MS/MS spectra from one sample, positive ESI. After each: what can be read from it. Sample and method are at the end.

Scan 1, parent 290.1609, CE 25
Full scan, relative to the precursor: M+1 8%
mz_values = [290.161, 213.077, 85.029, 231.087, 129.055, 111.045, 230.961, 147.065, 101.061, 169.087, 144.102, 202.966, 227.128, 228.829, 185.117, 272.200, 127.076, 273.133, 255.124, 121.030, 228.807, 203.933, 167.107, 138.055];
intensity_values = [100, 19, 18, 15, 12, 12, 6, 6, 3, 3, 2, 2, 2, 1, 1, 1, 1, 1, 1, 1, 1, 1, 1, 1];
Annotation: CAR 6:1;O2, C13H23NO6, [M+H]+; acylcarnitine by its class-specific fragments. The places of the oxygens and of any double bond are not determined. It comes off at 61 s.
Peak formulas, by exact mass: m/z 85.029 C4H5O2+ | m/z 101.061 C5H9O2+ | m/z 111.045 C6H7O2+ | m/z 129.055 C6H9O3+ | m/z 144.102 C7H14NO2+ | m/z 147.065 C6H11O4+ | m/z 169.087 C9H13O3+ | m/z 213.077 C10H13O5+ | m/z 290.161 C13H24NO6+ precursor

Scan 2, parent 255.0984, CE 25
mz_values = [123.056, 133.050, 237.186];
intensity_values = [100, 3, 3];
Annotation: [M]+ of C11H15N2O5: Nicotinamide riboside, NC(=O)c1ccc[n+](C2OC(CO)C(O)C2O)c1. Likely class: Organooxygen compounds. It comes off at 63 s.
Peak formulas, by exact mass: m/z 123.056 C6H7N2O+
Candidates for C11H15N2O5 [M]+, with the chance of each: Nicotinamide riboside, NC(=O)c1ccc[n+](C2OC(CO)C(O)C2O)c1 0.92 | other 0.08

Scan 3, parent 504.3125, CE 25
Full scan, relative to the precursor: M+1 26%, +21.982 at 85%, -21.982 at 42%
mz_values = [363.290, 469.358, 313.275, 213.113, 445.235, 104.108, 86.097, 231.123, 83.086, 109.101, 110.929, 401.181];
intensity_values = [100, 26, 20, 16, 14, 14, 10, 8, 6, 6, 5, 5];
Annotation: Fragments are those of a lysophosphatidylethanolamine. Mass fits LPE 20:3, C25H46NO7P, as [M+H]+. It comes off at 120 s.
Peak formulas, by exact mass: m/z 83.086 C6H11+ | m/z 109.101 C8H13+

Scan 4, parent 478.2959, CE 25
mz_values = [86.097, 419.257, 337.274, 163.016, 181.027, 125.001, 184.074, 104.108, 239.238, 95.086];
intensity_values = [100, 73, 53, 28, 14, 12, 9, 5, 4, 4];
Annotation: Composition C23H45NO7P+; not identified further. Likely class: Glycerophospholipids. It comes off at 124 s.
Peak formulas, by exact mass: m/z 86.097 C5H12N+ | m/z 104.108 C5H14NO+ | m/z 125.001 C2H6O4P+ | m/z 163.016 C5H8O4P+ | m/z 181.027 C5H10O5P+ | m/z 184.074 C5H15NO4P+

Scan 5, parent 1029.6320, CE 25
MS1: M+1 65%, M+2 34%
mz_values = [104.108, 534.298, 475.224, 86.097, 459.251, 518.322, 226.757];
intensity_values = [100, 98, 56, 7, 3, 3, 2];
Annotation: Composition C48H100KN2O14P2+; not identified further. Another ion of the same compound would help confirm this. It comes off at 124 s.
Peak formulas, by exact mass: m/z 86.097 C5H12N+ | m/z 104.108 C5H14NO+

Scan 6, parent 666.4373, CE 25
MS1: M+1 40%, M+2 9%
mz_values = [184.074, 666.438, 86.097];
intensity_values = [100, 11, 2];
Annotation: Composition C33H65NO10P+; not identified further. Likely class: Glycerophospholipids. It comes off at 141 s.
Peak formulas, by exact mass: m/z 184.074 C5H15NO4P+ | m/z 666.438 C33H65NO10P+ precursor

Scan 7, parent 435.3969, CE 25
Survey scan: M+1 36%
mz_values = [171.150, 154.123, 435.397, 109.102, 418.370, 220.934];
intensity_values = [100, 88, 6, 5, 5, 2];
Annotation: Composition C27H51N2O2+; not identified further. It comes off at 165 s.
Peak formulas, by exact mass: m/z 109.102 C8H13+ | m/z 154.123 C9H16NO+ | m/z 171.150 C9H19N2O+ | m/z 418.370 C27H48NO2+ | m/z 435.397 C27H51N2O2+ precursor

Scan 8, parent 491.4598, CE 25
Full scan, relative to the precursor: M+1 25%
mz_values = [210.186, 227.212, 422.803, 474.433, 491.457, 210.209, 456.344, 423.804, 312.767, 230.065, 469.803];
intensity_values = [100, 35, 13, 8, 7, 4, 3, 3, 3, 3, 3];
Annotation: No annotation. It comes off at 232 s.

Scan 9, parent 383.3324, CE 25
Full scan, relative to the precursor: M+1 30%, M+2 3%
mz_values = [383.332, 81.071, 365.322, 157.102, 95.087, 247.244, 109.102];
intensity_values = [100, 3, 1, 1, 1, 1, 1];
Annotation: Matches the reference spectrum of 7-Oxocholesterol. Formula C27H44O2, ion [M+H-H2O]+, structure CC(C)CCCC(C)C1CCC2C3C(=O)C=C4CC(O)CCC4(C)C3CCC12C. Compound class: Steroids and steroid derivatives. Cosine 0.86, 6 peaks. It comes off at 246 s.
Peak formulas, by exact mass: m/z 81.071 C6H9+ | m/z 95.087 C7H11+ | m/z 109.102 C8H13+ | m/z 157.102 C12H13+ | m/z 247.244 C18H31+ | m/z 383.332 C27H43O+ precursor

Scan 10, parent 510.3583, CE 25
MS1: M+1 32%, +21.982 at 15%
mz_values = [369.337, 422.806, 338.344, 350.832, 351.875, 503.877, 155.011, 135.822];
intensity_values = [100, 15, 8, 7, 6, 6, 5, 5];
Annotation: Level 3: LPE 20:0 | C25H52NO7P | [M+H]+. It comes off at 271 s.
Peak formulas, by exact mass: m/z 155.011 C3H8O5P+ | m/z 338.344 C22H44NO+

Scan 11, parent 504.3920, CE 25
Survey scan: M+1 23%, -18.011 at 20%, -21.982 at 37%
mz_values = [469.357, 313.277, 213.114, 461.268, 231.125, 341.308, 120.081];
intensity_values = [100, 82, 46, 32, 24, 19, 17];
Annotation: Composition C27H54NO7+; not identified further. Likely class: Glycerolipids. It comes off at 278 s.
Peak formulas, by exact mass: m/z 213.114 C11H17O4+ | m/z 231.125 C11H19O5+ | m/z 313.277 C19H37O3+ | m/z 341.308 C21H41O3+ | m/z 469.357 C27H49O6+

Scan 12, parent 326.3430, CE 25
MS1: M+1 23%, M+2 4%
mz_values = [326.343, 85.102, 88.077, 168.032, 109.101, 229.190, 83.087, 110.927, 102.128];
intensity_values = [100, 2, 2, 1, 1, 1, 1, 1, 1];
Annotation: Composition C21H44NO+; not identified further. It comes off at 331 s.
Peak formulas, by exact mass: m/z 83.087 C6H11+ | m/z 85.102 C6H13+ | m/z 88.077 C4H10NO+ | m/z 102.128 C6H16N+ | m/z 109.101 C8H13+ | m/z 326.343 C21H44NO+ precursor
Candidates for C21H43NO [M+H]+, with the chance of each: henicosanamide, CCCCCCCCCCCCCCCCCCCCC(N)=O 0.10 | other 0.90

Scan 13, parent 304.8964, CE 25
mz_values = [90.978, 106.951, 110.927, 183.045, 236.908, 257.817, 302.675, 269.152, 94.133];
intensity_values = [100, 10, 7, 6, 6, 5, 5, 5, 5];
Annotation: No confident match or formula. It comes off at 336 s.

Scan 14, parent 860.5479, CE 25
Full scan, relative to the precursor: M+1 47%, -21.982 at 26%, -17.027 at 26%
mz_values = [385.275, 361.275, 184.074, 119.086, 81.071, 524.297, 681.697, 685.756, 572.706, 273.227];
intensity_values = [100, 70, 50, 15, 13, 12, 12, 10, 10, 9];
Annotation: Composition C48H79NO10P+; not identified further. Likely class: Glycerophospholipids. It comes off at 372 s.
Peak formulas, by exact mass: m/z 81.071 C6H9+ | m/z 119.086 C9H11+ | m/z 184.074 C5H15NO4P+ | m/z 385.275 C18H42O6P+ | m/z 524.297 C31H43NO4P+

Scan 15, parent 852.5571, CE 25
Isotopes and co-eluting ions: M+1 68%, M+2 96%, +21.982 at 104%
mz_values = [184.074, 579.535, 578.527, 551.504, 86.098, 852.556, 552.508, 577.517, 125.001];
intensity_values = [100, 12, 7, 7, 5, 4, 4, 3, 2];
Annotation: Lipid: PC 42:11 (C50H78NO8P, [M+H]+). It comes off at 410 s.
Peak formulas, by exact mass: m/z 86.098 C5H12N+ | m/z 184.074 C5H15NO4P+ | m/z 852.556 C50H79NO8P+ precursor

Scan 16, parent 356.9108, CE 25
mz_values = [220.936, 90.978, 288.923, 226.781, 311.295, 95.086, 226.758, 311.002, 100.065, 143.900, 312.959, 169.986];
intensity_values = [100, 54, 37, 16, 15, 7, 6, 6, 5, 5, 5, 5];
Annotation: Not annotated. It comes off at 417 s.

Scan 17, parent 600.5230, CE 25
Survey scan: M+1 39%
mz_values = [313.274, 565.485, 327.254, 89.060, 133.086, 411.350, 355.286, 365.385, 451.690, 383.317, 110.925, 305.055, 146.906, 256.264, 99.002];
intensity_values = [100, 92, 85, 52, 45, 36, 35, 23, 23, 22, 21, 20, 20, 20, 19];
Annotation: Lipid: TG 32:0 (C35H66O6, [M+NH4]+). It comes off at 417 s.
Peak formulas, by exact mass: m/z 383.317 C23H43O4+ | m/z 411.350 C25H47O4+

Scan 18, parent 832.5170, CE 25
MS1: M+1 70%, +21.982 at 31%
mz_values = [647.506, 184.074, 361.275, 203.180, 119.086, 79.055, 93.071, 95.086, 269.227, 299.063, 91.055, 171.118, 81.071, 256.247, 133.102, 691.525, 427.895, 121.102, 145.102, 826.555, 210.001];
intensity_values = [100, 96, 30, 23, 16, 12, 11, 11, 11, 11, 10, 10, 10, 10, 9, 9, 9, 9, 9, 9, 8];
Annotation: PS 40:8, C46H74NO10P, [M+H]+; phosphatidylserine by its class-specific fragments. It comes off at 419 s.
Peak formulas, by exact mass: m/z 79.055 C6H7+ | m/z 81.071 C6H9+ | m/z 91.055 C7H7+ | m/z 93.071 C7H9+ | m/z 95.086 C7H11+ | m/z 119.086 C9H11+ | m/z 121.102 C9H13+ | m/z 133.102 C10H13+ | m/z 145.102 C11H13+ | m/z 171.118 C13H15+ | m/z 691.525 C45H72O3P+

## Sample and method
Source: Mus musculus
MS platform: Thermo Q Exactive Plus Orbitrap
Genotype: LBP overexpression knock-in (LBP KI/KI)
Material: liver
Treatment: normal diet
Method: positive mode, reversed phase C18
Time: 16 weeks
Sample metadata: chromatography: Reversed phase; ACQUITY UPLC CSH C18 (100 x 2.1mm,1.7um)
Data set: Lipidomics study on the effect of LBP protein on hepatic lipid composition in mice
